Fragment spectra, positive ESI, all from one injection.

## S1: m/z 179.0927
68.050 (10.02) = C4H6N+; 69.046 (2.31); 95.061 (32.79) = C5H7N2+; 96.057 (2.33); 110.072 (5.25) = C5H8N3+; 120.056 (5.48) = C6H6N3+; 137.082 (100.00) = C6H9N4+; 138.087 (6.66); 161.082 (9.98) = C8H9N4+; 179.093 (17.22) = C8H11N4O+ precursor
Result: C8H11N4O+; most likely C8H10N4O as [M+H]+. No structure assigned. Elutes at 21 s.

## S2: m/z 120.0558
52.019 (5.07) = C3H2N+; 66.035 (3.03) = C4H4N+; 68.050 (8.87); 79.030 (39.45) = C4H3N2+; 80.034 (1.26); 81.022 (0.87); 81.046 (1.51); 91.056 (0.89); 93.045 (32.06) = C5H5N2+; 93.071 (1.51); 94.049 (2.07); 120.056 (100.00) = C6H6N3+ precursor
Result: The ion is C6H6N3+. Elutes at 21 s.

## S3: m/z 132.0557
64.020 (13.54) = C4H2N+; 79.030 (2.40); 80.050 (38.57); 82.030 (11.93); 90.022 (3.36); 91.030 (100.00) = C5H3N2+; 92.033 (4.91); 92.038 (2.70); 105.045 (65.28) = C6H5N2+; 105.090 (2.02); 106.049 (4.99); 132.056 (63.53) = C7H6N3+ precursor
Result: The ion is C7H6N3+. Elutes at 22 s.

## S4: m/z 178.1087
68.050 (5.68) = C4H6N+; 69.045 (2.04); 95.061 (24.94) = C5H7N2+; 110.072 (3.37); 120.056 (4.88) = C6H6N3+; 137.082 (100.00) = C6H9N4+; 138.087 (4.76); 161.082 (11.54) = C8H9N4+
Result: The ion is C8H12N5+. Elutes at 22 s.

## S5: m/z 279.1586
57.071 (6.62) = C4H9+; 84.961 (17.88); 149.023 (100.00) = C8H5O3+; 150.028 (6.41); 208.951 (3.14); 213.926 (4.32); 216.954 (14.72); 234.961 (22.19); 239.093 (6.45); 245.132 (3.50); 253.247 (3.46)
Result: C16H23O4+; most likely C16H22O4 as [M+H]+. No structure assigned. Class: Benzene and substituted derivatives. Elutes at 49 s.
Candidates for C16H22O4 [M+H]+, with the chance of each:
- 30% Dibutyl phthalate, CCCCOC(=O)c1ccccc1C(=O)OCCCC
- 15% Diisobutyl phthalate, CC(C)COC(=O)c1ccccc1C(=O)OCC(C)C
- 3% MEHP, CCCCC(CC)COC(=O)c1ccccc1C(=O)O
- 52% none of these

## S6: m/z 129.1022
57.046 (12.37) = C2H5N2+; 69.071 (4.91) = C5H9+; 71.051 (5.00) = C4H7O+; 72.046 (2.49) = C3H6NO+; 81.071 (1.87); 83.087 (4.40); 85.066 (7.35) = C5H9O+; 86.098 (4.72) = C5H12N+; 87.005 (1.96); 88.076 (12.43) = C4H10NO+; 89.061 (7.46); 111.092 (19.36) = C6H11N2+; 112.077 (5.41) = C6H10NO+; 129.102 (100.00) = C6H13N2O+ precursor
Result: The ion is C6H13N2O+. Elutes at 67 s.

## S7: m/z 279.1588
57.069 (2.25); 57.071 (10.28) = C4H9+; 84.961 (9.98); 92.118 (4.02); 111.885 (2.15); 149.023 (100.00) = C8H5O3+; 150.028 (5.11); 164.817 (2.96); 216.954 (5.06); 234.964 (15.97)
Result: C16H23O4+; most likely C16H22O4 as [M+H]+. No structure assigned. Class: Benzene and substituted derivatives. Elutes at 70 s.
Candidates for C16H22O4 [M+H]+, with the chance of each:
- 30% Dibutyl phthalate, CCCCOC(=O)c1ccccc1C(=O)OCCCC
- 15% Diisobutyl phthalate, CC(C)COC(=O)c1ccccc1C(=O)OCC(C)C
- 3% MEHP, CCCCC(CC)COC(=O)c1ccccc1C(=O)O
- 52% none of these

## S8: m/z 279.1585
57.071 (9.46) = C4H9+; 84.961 (17.77); 149.023 (100.00) = C8H5O3+; 150.028 (6.92); 214.966 (3.16); 216.953 (5.88); 234.961 (23.30); 239.091 (3.54); 259.025 (3.04)
Result: C16H23O4+; most likely C16H22O4 as [M+H]+. No structure assigned. Class: Benzene and substituted derivatives. Elutes at 82 s.
Candidates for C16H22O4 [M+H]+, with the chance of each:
- 30% Dibutyl phthalate, CCCCOC(=O)c1ccccc1C(=O)OCCCC
- 15% Diisobutyl phthalate, CC(C)COC(=O)c1ccccc1C(=O)OCC(C)C
- 3% MEHP, CCCCC(CC)COC(=O)c1ccccc1C(=O)O
- 52% none of these

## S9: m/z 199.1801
74.097 (100.00) = C4H12N+; 81.071 (14.89) = C6H9+; 83.087 (7.42) = C6H11+; 95.087 (7.28) = C7H11+; 100.076 (33.69) = C5H10NO+; 106.994 (20.91); 121.103 (7.32) = C9H13+; 125.003 (34.57); 128.951 (27.27); 135.946 (13.22); 146.963 (22.81); 158.005 (7.53); 158.963 (16.86); 199.180 (38.70) = C11H23N2O+ precursor
Result: C11H23N2O+; most likely C11H22N2O as [M+H]+. No structure assigned. Class: Organic carbonic acids and derivatives. Elutes at 107 s.
Candidates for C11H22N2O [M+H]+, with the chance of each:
- 36% 3-cyclohexyl-1,1-diethylurea, CCN(CC)C(=O)NC1CCCCC1
- 64% none of these

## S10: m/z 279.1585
54.964 (2.20); 57.071 (11.41) = C4H9+; 65.009 (2.54); 84.961 (15.55); 90.049 (2.42); 149.023 (100.00) = C8H5O3+; 150.028 (6.38); 216.954 (6.24); 234.965 (17.14); 239.092 (3.86)
Result: C16H23O4+; most likely C16H22O4 as [M+H]+. No structure assigned. Class: Benzene and substituted derivatives. Elutes at 115 s.
Candidates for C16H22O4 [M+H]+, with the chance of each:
- 30% Dibutyl phthalate, CCCCOC(=O)c1ccccc1C(=O)OCCCC
- 15% Diisobutyl phthalate, CC(C)COC(=O)c1ccccc1C(=O)OCC(C)C
- 3% MEHP, CCCCC(CC)COC(=O)c1ccccc1C(=O)O
- 52% none of these

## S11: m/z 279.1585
57.071 (9.59) = C4H9+; 84.961 (14.07); 149.023 (100.00) = C8H5O3+; 150.028 (4.76); 187.817 (2.18); 216.953 (5.46); 234.961 (20.68); 239.093 (4.06)
Result: C16H23O4+; most likely C16H22O4 as [M+H]+. No structure assigned. Class: Benzene and substituted derivatives. Elutes at 137 s.
Candidates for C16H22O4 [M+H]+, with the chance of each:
- 30% Dibutyl phthalate, CCCCOC(=O)c1ccccc1C(=O)OCCCC
- 15% Diisobutyl phthalate, CC(C)COC(=O)c1ccccc1C(=O)OCC(C)C
- 3% MEHP, CCCCC(CC)COC(=O)c1ccccc1C(=O)O
- 52% none of these

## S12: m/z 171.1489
55.055 (8.83) = C4H7+; 72.045 (60.30) = C3H6NO+; 83.086 (20.23) = C6H11+; 88.954 (11.08); 89.071 (74.80) = C3H9N2O+; 93.071 (4.16) = C7H9+; 97.009 (6.12); 109.102 (5.92) = C8H13+; 128.019 (10.38); 129.022 (6.16); 130.018 (6.64); 148.020 (5.63); 148.979 (5.47); 171.149 (100.00) = C9H19N2O+ precursor
Result: C9H19N2O+; most likely C9H18N2O as [M+H]+. No structure assigned. Elutes at 148 s.
Candidates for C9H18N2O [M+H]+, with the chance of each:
- 49% 3-Cyclohexyl-1,1-dimethylurea, CN(C)C(=O)NC1CCCCC1
- 51% none of these

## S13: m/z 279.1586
57.071 (15.15) = C4H9+; 77.072 (2.33); 84.961 (19.45); 96.052 (3.04); 104.857 (2.84); 149.023 (100.00) = C8H5O3+; 149.839 (2.75); 150.027 (9.31); 216.953 (8.94); 234.965 (19.40); 239.093 (3.06)
Result: C16H23O4+; most likely C16H22O4 as [M+H]+. No structure assigned. Class: Benzene and substituted derivatives. Elutes at 149 s.
Candidates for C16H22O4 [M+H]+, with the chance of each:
- 30% Dibutyl phthalate, CCCCOC(=O)c1ccccc1C(=O)OCCCC
- 15% Diisobutyl phthalate, CC(C)COC(=O)c1ccccc1C(=O)OCC(C)C
- 3% MEHP, CCCCC(CC)COC(=O)c1ccccc1C(=O)O
- 52% none of these

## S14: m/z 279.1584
57.071 (14.95) = C4H9+; 84.960 (24.79); 135.037 (2.96); 149.023 (100.00) = C8H5O3+; 150.028 (4.68); 216.954 (12.81); 234.965 (16.19); 239.091 (3.19)
Result: C16H23O4+; most likely C16H22O4 as [M+H]+. No structure assigned. Class: Benzene and substituted derivatives. Elutes at 160 s.
Candidates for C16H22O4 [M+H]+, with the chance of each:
- 30% Dibutyl phthalate, CCCCOC(=O)c1ccccc1C(=O)OCCCC
- 15% Diisobutyl phthalate, CC(C)COC(=O)c1ccccc1C(=O)OCC(C)C
- 3% MEHP, CCCCC(CC)COC(=O)c1ccccc1C(=O)O
- 52% none of these

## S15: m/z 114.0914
55.055 (1.52) = C4H7+; 69.046 (6.15); 69.071 (6.63) = C5H9+; 70.066 (6.16) = C4H8N+; 71.026 (2.09); 71.030 (12.54); 72.029 (1.77); 72.082 (9.74) = C4H10N+; 74.097 (15.45); 79.056 (1.94) = C6H7+; 80.036 (6.88); 83.087 (1.54); 96.082 (10.27) = C6H10N+; 114.092 (100.00) = C6H12NO+ precursor
Result: C6H12NO+; most likely C6H11NO as [M+H]+. No structure assigned. Elutes at 163 s.
Candidates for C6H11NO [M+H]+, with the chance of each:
- 38% Caprolactam, OC1=NCCCCC1
- 3% azepan-4-one, O=C1CCCNCC1
- 3% 2-Acetylpyrrolidine, CC(=O)C1CCCN1
- 56% none of these

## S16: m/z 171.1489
55.056 (8.39) = C4H7+; 72.045 (62.89) = C3H6NO+; 83.086 (18.38) = C6H11+; 88.953 (10.39); 89.072 (75.54) = C3H9N2O+; 97.009 (4.82); 109.103 (7.95) = C8H13+; 128.019 (11.30); 130.009 (3.49); 130.018 (5.10); 146.031 (4.31); 148.020 (5.62); 148.979 (7.19); 171.149 (100.00) = C9H19N2O+ precursor
Result: C9H19N2O+; most likely C9H18N2O as [M+H]+. No structure assigned. Elutes at 169 s.
Candidates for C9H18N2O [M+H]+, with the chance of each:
- 49% 3-Cyclohexyl-1,1-dimethylurea, CN(C)C(=O)NC1CCCCC1
- 51% none of these

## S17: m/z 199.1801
72.046 (4.63) = C3H6NO+; 74.097 (100.00) = C4H12N+; 83.087 (5.79) = C6H11+; 90.978 (7.17); 100.076 (31.25) = C5H10NO+; 106.993 (15.28); 123.082 (4.38); 125.003 (28.44); 128.951 (26.42); 146.963 (7.23); 158.004 (6.36); 158.963 (6.30); 176.015 (6.65); 199.181 (38.77) = C11H23N2O+ precursor
Result: C11H23N2O+; most likely C11H22N2O as [M+H]+. No structure assigned. Class: Organic carbonic acids and derivatives. Elutes at 170 s.
Candidates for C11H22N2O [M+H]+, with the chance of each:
- 36% 3-cyclohexyl-1,1-diethylurea, CCN(CC)C(=O)NC1CCCCC1
- 64% none of these

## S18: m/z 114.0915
67.055 (1.41) = C5H7+; 69.046 (2.38); 69.068 (1.14); 69.071 (5.01) = C5H9+; 70.066 (5.10) = C4H8N+; 71.030 (14.18); 72.082 (11.10) = C4H10N+; 74.097 (15.56); 79.055 (2.25) = C6H7+; 80.036 (6.92); 96.081 (8.51) = C6H10N+; 114.092 (100.00) = C6H12NO+ precursor
Result: C6H12NO+; most likely C6H11NO as [M+H]+. No structure assigned. Elutes at 174 s.
Candidates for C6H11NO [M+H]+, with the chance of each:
- 39% Caprolactam, OC1=NCCCCC1
- 3% azepan-4-one, O=C1CCCNCC1
- 3% 2-Acetylpyrrolidine, CC(=O)C1CCCN1
- 55% none of these

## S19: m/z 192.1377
91.055 (15.22) = C7H7+; 105.072 (3.89) = C8H9+; 110.009 (4.29); 115.056 (4.17) = C9H7+; 117.072 (20.70) = C9H9+; 119.073 (4.69); 128.019 (15.05); 129.072 (3.66) = C10H9+; 132.082 (4.46) = C9H10N+; 134.096 (36.65) = C9H12N+; 135.100 (4.03); 174.128 (26.64) = C12H16N+; 175.133 (3.67); 192.138 (100.00) = C12H18NO+ precursor
Result: C12H18NO+; most likely C12H17NO as [M+H]+. No structure assigned. Elutes at 185 s.
Candidates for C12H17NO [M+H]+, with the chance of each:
- 29% 3,5-dimethyl-2-phenylmorpholine, CC1COC(c2ccccc2)C(C)N1
- 5% 2-Phenyl-3,6-dimethylmorpholine, CC1CNC(C)C(c2ccccc2)O1
- 66% none of these

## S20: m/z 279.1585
57.071 (7.97) = C4H9+; 84.957 (4.10); 84.961 (22.92); 92.119 (3.12); 149.023 (100.00) = C8H5O3+; 150.028 (4.62); 167.036 (3.52); 216.954 (14.70); 234.962 (24.18); 239.091 (5.98)
Result: C16H23O4+; most likely C16H22O4 as [M+H]+. No structure assigned. Class: Benzene and substituted derivatives. Elutes at 193 s.
Candidates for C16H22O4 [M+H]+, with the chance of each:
- 30% Dibutyl phthalate, CCCCOC(=O)c1ccccc1C(=O)OCCCC
- 15% Diisobutyl phthalate, CC(C)COC(=O)c1ccccc1C(=O)OCC(C)C
- 3% MEHP, CCCCC(CC)COC(=O)c1ccccc1C(=O)O
- 52% none of these

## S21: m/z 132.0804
63.052 (1.38); 72.046 (2.83); 89.061 (2.96); 89.072 (1.87); 90.978 (2.25); 91.055 (40.80) = C7H7+; 105.070 (13.38) = C8H9+; 115.056 (2.26) = C9H7+; 116.064 (1.40); 117.059 (7.15); 117.070 (15.42); 130.067 (9.14); 130.161 (9.79); 132.081 (100.00) = C9H10N+ precursor
Result: The ion is C9H10N+. Elutes at 194 s.

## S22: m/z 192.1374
91.055 (27.12) = C7H7+; 105.070 (6.97) = C8H9+; 115.056 (8.95) = C9H7+; 117.070 (28.42) = C9H9+; 118.066 (1.53); 119.073 (9.39); 120.082 (1.93); 129.072 (5.21) = C10H9+; 132.081 (9.62) = C9H10N+; 134.098 (3.79) = C9H12N+; 157.102 (2.99) = C12H13+; 174.128 (48.63) = C12H16N+; 175.131 (9.42); 192.138 (100.00) = C12H18NO+ precursor
Result: C12H18NO+; most likely C12H17NO as [M+H]+. No structure assigned. Elutes at 195 s.
Candidates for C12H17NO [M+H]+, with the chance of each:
- 24% 2-Phenyl-3,6-dimethylmorpholine, CC1CNC(C)C(c2ccccc2)O1
- 3% 2-ethyl-4-methyl-5-phenyl-1,3-oxazolidine, CCC1NC(C)C(c2ccccc2)O1
- 73% none of these

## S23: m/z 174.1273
91.055 (29.88) = C7H7+; 92.117 (1.95); 105.071 (8.25) = C8H9+; 115.056 (9.34) = C9H7+; 117.070 (41.19) = C9H9+; 118.075 (2.33); 119.075 (10.57); 119.086 (2.01) = C9H11+; 129.071 (7.60) = C10H9+; 132.082 (10.67) = C9H10N+; 133.103 (2.06) = C10H13+; 142.079 (3.32); 157.103 (2.51) = C12H13+; 174.128 (100.00) = C12H16N+ precursor
Result: The ion is C12H16N+. Elutes at 197 s.

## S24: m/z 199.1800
72.046 (6.85) = C3H6NO+; 74.097 (100.00) = C4H12N+; 83.087 (15.19) = C6H11+; 97.009 (11.74); 100.076 (30.32) = C5H10NO+; 106.993 (16.16); 125.003 (33.20); 128.951 (23.00); 135.947 (6.14); 146.963 (12.56); 158.004 (13.98); 158.155 (6.32) = C9H20NO+; 176.015 (6.20); 199.181 (47.92) = C11H23N2O+ precursor
Result: C11H23N2O+; most likely C11H22N2O as [M+H]+. No structure assigned. Class: Organic carbonic acids and derivatives. Elutes at 201 s.
Candidates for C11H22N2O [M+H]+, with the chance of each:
- 45% 3-cyclohexyl-1,1-diethylurea, CCN(CC)C(=O)NC1CCCCC1
- 55% none of these

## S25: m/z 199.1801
72.045 (5.19) = C3H6NO+; 74.097 (100.00) = C4H12N+; 83.087 (5.86) = C6H11+; 90.978 (18.16); 97.009 (6.49); 100.076 (29.57) = C5H10NO+; 106.993 (18.44); 125.002 (31.98); 128.951 (24.69); 135.946 (7.12); 146.963 (19.93); 158.005 (13.89); 176.015 (5.55); 199.180 (42.14) = C11H23N2O+ precursor
Result: C11H23N2O+; most likely C11H22N2O as [M+H]+. No structure assigned. Class: Organic carbonic acids and derivatives. Elutes at 211 s.
Candidates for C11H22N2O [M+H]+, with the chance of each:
- 36% 3-cyclohexyl-1,1-diethylurea, CCN(CC)C(=O)NC1CCCCC1
- 64% none of these

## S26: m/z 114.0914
55.055 (1.40) = C4H7+; 69.046 (5.45); 69.071 (7.31) = C5H9+; 70.063 (1.54); 70.066 (4.15) = C4H8N+; 71.030 (16.28); 72.081 (11.94) = C4H10N+; 74.097 (22.40); 79.055 (5.87) = C6H7+; 80.036 (2.14); 83.086 (1.78); 96.082 (6.87) = C6H10N+; 98.987 (1.17); 114.092 (100.00) = C6H12NO+ precursor
Result: C6H12NO+; most likely C6H11NO as [M+H]+. No structure assigned. Elutes at 220 s.
Candidates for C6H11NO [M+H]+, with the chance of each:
- 39% Caprolactam, OC1=NCCCCC1
- 3% azepan-4-one, O=C1CCCNCC1
- 3% 2-Acetylpyrrolidine, CC(=O)C1CCCN1
- 55% none of these

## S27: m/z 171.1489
55.056 (6.48) = C4H7+; 72.045 (64.45) = C3H6NO+; 83.086 (15.94) = C6H11+; 88.953 (11.95); 89.072 (62.21) = C3H9N2O+; 93.071 (2.60) = C7H9+; 97.009 (6.88); 109.103 (5.75) = C8H13+; 125.097 (3.01) = C8H13O+; 128.019 (10.99); 129.022 (5.10); 148.020 (7.28); 148.979 (7.50); 171.149 (100.00) = C9H19N2O+ precursor
Result: C9H19N2O+; most likely C9H18N2O as [M+H]+. No structure assigned. Elutes at 221 s.
Candidates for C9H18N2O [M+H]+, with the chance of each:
- 49% 3-Cyclohexyl-1,1-dimethylurea, CN(C)C(=O)NC1CCCCC1
- 51% none of these

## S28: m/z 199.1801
55.936 (7.40); 74.097 (100.00) = C4H12N+; 83.087 (17.80) = C6H11+; 90.978 (18.46); 97.009 (7.67); 100.071 (6.71); 100.077 (32.37) = C5H10NO+; 106.993 (7.68); 125.003 (51.22); 128.951 (25.71); 146.963 (18.47); 158.005 (17.98); 176.015 (8.05); 199.180 (46.83) = C11H23N2O+ precursor
Result: C11H23N2O+; most likely C11H22N2O as [M+H]+. No structure assigned. Class: Organic carbonic acids and derivatives. Elutes at 222 s.
Candidates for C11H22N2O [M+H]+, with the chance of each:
- 36% 3-cyclohexyl-1,1-diethylurea, CCN(CC)C(=O)NC1CCCCC1
- 64% none of these

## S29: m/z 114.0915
55.055 (1.70) = C4H7+; 68.051 (1.23) = C4H6N+; 69.046 (5.07); 69.071 (6.37) = C5H9+; 70.067 (7.46) = C4H8N+; 71.030 (12.67); 72.030 (1.78); 72.082 (12.21) = C4H10N+; 74.097 (20.65); 79.055 (1.98) = C6H7+; 80.035 (1.62); 85.066 (1.97) = C5H9O+; 96.081 (11.10) = C6H10N+; 114.092 (100.00) = C6H12NO+ precursor
Result: C6H12NO+; most likely C6H11NO as [M+H]+. No structure assigned. Elutes at 230 s.
Candidates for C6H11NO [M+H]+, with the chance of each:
- 39% Caprolactam, OC1=NCCCCC1
- 3% azepan-4-one, O=C1CCCNCC1
- 3% 2-Acetylpyrrolidine, CC(=O)C1CCCN1
- 55% none of these

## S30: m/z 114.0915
57.035 (1.65) = C3H5O+; 69.046 (5.20); 69.071 (5.67) = C5H9+; 70.063 (1.51); 70.067 (6.36) = C4H8N+; 71.030 (13.43); 72.029 (1.78); 72.082 (14.60) = C4H10N+; 74.098 (21.95); 79.055 (2.23) = C6H7+; 80.036 (7.26); 96.077 (1.26); 96.082 (7.68) = C6H10N+; 114.092 (100.00) = C6H12NO+ precursor
Result: C6H12NO+; most likely C6H11NO as [M+H]+. No structure assigned. Elutes at 241 s.
Candidates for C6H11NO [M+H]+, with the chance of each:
- 38% Caprolactam, OC1=NCCCCC1
- 3% azepan-4-one, O=C1CCCNCC1
- 3% 2-Acetylpyrrolidine, CC(=O)C1CCCN1
- 56% none of these

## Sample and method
Species named by the depositors: Law enforcement seizures, Powder
Material: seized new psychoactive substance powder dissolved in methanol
Extract: methanol
Study: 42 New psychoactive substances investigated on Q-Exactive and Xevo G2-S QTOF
